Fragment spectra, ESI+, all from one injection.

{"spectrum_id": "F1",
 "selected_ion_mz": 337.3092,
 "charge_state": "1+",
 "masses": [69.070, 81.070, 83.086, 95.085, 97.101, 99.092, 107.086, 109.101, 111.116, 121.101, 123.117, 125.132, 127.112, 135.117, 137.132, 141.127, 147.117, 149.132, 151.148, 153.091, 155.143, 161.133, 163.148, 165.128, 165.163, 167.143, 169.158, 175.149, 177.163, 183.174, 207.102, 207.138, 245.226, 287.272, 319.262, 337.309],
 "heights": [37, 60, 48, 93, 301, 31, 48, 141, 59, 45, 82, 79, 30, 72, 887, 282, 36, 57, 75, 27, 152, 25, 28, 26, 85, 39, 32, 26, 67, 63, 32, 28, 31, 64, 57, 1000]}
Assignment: Fragments: 155.143 C10H19O+, 141.127 C9H17O+, 137.132 C10H17+, 109.101 C8H13+, 97.101 C7H13+, 95.085 C7H11+. Composition C22H41O2+; not identified further. Estimated probability 0.95. RT = 640 s

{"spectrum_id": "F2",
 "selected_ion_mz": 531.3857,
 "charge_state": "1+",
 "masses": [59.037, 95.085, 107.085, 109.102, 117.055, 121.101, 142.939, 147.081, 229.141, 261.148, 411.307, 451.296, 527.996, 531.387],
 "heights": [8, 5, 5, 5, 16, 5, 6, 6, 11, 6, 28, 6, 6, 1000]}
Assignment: C27H56NaO8+; most likely C27H56O8 as [M+Na]+. No structure assigned. Likely class: Organooxygen compounds. This ion alone may not settle the call. Estimated probability 0.91. RT = 618 s

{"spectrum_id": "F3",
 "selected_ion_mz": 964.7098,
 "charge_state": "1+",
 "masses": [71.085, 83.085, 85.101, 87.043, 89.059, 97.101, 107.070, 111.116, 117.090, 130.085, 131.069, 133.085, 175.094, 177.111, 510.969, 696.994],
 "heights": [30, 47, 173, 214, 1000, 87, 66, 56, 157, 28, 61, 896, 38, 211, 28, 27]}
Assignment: Peaks explained: 133.085 C6H13O3+, 89.059 C4H9O2+. C48H102NO17+; most likely C48H98O17 as [M+NH4]+. No structure assigned. Estimated probability 0.95. RT = 660 s.
Candidates for C48H98O17 [M+NH4]+, with the chance of each: CCCCCCCCCCCCCCCCOCCOCCOCCOCCOCCOCCOCCOCCOCCOCCOCCOCCOCCOCCOCCOCCO 0.30 | something else 0.70

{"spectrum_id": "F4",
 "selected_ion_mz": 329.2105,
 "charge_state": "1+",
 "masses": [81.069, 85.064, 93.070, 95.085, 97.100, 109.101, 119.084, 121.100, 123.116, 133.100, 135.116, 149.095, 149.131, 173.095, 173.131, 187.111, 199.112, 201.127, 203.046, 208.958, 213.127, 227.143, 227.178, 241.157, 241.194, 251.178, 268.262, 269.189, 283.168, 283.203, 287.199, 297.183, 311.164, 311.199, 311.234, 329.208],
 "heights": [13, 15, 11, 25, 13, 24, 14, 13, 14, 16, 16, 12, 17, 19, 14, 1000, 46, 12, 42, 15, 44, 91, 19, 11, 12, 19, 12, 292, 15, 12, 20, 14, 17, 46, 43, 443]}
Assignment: Assigned ions: 269.189 C19H25O+, 251.178 C19H23+, 227.143 C16H19O+, 213.127 C15H17O+, 199.112 C14H15O+, 187.111 C13H15O+. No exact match. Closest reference: 1,4a-dimethyl-9-oxo-7-propan-2-yl-3,4,10,10a-tetrahydro-2H-phenanthrene-1-carboxylic acid, CC(C)c1ccc2c(c1)C(=O)CC1C(C)(C(=O)O)CCCC21C ([M+H]+ 315.1955), shifted by +14.0157 (+CH2). So [M+H]+ of C21H28O3. The scaffold is a hypothesis. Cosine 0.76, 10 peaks. RT = 602 s

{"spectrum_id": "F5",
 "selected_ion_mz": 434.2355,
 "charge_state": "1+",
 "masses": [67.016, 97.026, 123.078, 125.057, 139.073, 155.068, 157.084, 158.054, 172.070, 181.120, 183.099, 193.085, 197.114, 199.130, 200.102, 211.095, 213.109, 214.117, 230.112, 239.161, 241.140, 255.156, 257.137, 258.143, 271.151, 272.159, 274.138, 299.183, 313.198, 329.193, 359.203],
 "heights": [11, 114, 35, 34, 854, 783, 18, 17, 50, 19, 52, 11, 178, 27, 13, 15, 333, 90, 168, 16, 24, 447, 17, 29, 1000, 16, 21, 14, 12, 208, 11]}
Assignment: Composition C18H37NNaO9+; not identified further. This ion alone may not settle the call. Estimated probability 0.94. RT = 495 s

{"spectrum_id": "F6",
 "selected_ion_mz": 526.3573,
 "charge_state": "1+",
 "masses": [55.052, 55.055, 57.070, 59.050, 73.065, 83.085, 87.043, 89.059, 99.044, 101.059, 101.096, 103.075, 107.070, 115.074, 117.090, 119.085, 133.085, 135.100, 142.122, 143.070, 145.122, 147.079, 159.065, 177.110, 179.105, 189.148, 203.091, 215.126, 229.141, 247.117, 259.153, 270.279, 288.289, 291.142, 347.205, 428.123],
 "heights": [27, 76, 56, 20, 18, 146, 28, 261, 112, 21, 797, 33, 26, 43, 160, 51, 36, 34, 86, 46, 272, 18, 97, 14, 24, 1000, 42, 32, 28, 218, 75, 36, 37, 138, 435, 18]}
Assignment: Assigned ions: 189.148 C10H21O3+, 101.096 C6H13O+. C25H52NO10+; most likely C25H48O10 as [M+NH4]+. No structure assigned. Estimated probability 0.96. RT = 551 s.
Candidates for C25H48O10 [M+NH4]+, with the chance of each: bis[2-[2-(2-butoxyethoxy)ethoxy]ethyl] pentanedioate, CCCCOCCOCCOCCOC(=O)CCCC(=O)OCCOCCOCCOCCCC 0.18 | something else 0.82

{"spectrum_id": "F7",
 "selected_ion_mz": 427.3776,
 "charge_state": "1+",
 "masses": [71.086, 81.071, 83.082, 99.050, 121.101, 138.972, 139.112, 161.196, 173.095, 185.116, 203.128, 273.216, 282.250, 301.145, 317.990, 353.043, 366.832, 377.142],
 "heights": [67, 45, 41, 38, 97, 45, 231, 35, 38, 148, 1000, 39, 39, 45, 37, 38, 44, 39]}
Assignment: C26H51O4+; most likely C26H50O4 as [M+H]+. No structure assigned. Likely class: Fatty Acyls. Estimated probability 0.95. RT = 729 s.
Candidates for C26H50O4 [M+H]+, with the chance of each: bis (2ethylhexyl) sebacate, CCCCC(CC)COC(=O)CCCCCCCCC(=O)OCC(CC)CCCC 0.30 | Dioctyl sebacate, CCCCCCCCOC(=O)CCCCCCCCC(=O)OCCCCCCCC 0.15 | bis(6-methylheptyl) decanedioate, CC(C)CCCCCOC(=O)CCCCCCCCC(=O)OCCCCCC(C)C 0.05 | bis(2,2,4-trimethylpentyl) decanedioate, CC(C)CC(C)(C)COC(=O)CCCCCCCCC(=O)OCC(C)(C)CC(C)C 0.03 | something else 0.47

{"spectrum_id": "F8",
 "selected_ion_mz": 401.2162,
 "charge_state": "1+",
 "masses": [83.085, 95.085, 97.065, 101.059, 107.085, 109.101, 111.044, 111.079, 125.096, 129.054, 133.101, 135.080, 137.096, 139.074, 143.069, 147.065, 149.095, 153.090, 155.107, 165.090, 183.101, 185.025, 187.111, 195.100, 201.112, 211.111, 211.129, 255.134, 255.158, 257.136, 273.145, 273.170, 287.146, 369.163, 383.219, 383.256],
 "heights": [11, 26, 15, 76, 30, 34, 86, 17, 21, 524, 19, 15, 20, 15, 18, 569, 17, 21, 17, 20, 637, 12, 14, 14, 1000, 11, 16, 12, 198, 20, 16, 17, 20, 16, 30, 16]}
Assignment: Fragments: 201.112 C10H17O4+, 183.101 C10H15O3+, 147.065 C6H11O4+. Composition C20H33O8+; not identified further. Likely class: Carboxylic acids and derivatives. Estimated probability 1.00. RT = 516 s

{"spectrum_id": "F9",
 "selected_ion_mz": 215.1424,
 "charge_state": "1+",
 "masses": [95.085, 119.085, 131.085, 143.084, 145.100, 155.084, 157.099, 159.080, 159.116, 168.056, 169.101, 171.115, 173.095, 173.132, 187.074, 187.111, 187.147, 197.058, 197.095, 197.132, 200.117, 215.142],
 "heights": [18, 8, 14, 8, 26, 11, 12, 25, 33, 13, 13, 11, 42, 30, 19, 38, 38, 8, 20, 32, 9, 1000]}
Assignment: Composition C15H19O+; not identified further. Estimated probability 1.00. RT = 558 s

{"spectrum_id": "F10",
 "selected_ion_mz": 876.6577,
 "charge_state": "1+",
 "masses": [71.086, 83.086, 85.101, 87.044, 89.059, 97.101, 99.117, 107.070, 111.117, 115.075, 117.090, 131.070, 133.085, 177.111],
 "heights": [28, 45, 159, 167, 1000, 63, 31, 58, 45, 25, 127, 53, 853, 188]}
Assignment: Fragment formulas: 177.111 C8H17O4+, 133.085 C6H13O3+, 89.059 C4H9O2+. C44H94NO15+; most likely C44H90O15 as [M+NH4]+. No structure assigned. Likely class: Organooxygen compounds. Estimated probability 0.95. RT = 662 s.
Candidates for C44H90O15 [M+NH4]+, with the chance of each: CCCCCCCCCCCCCCCCOCCOCCOCCOCCOCCOCCOCCOCCOCCOCCOCCOCCOCCOCCO 0.43 | something else 0.57

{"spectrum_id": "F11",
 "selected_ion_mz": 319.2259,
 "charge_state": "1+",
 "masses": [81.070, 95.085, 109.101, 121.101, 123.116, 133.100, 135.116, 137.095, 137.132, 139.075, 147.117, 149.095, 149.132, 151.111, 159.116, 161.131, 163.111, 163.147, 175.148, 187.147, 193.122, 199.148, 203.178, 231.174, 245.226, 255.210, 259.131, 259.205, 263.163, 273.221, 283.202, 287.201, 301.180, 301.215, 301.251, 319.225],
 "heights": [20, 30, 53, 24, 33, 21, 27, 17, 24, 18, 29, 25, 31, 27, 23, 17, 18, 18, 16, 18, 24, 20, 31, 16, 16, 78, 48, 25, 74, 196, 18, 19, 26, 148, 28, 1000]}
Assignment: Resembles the [M+H-H2O]+ spectrum of 7-hydroxy-1,4a-dimethyl-9-oxo-7-propan-2-yl-2,3,4,4b,5,6,10,10a-octahydrophenanthrene-1-carboxylic acid (CC(C)C1(O)C=C2C(=O)CC3C(C)(C(=O)O)CCCC3(C)C2CC1, m/z 317.2111); the precursor differs by +H2. Ion formula C20H31O3+. The formula is firmer than the structure. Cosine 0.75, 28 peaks. RT = 578 s

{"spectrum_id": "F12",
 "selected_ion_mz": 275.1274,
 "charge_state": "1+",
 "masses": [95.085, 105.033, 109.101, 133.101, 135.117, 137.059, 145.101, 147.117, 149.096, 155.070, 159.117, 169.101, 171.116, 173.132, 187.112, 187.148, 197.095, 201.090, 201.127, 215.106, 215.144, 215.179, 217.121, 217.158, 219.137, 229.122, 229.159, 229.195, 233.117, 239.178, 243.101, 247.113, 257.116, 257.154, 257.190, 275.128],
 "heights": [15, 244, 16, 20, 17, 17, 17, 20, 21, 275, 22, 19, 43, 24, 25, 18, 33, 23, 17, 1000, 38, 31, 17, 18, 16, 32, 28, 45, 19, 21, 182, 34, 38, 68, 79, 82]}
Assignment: Composition C16H19O4+; not identified further. Estimated probability 0.99. RT = 504 s

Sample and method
Source given for the study: environmental samples
Instrument: LTQ Orbitrap Elite
Study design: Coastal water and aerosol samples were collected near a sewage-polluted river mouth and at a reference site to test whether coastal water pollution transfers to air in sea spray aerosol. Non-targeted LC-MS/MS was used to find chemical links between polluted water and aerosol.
Sample: material: sea spray aerosol on filter
Dataset: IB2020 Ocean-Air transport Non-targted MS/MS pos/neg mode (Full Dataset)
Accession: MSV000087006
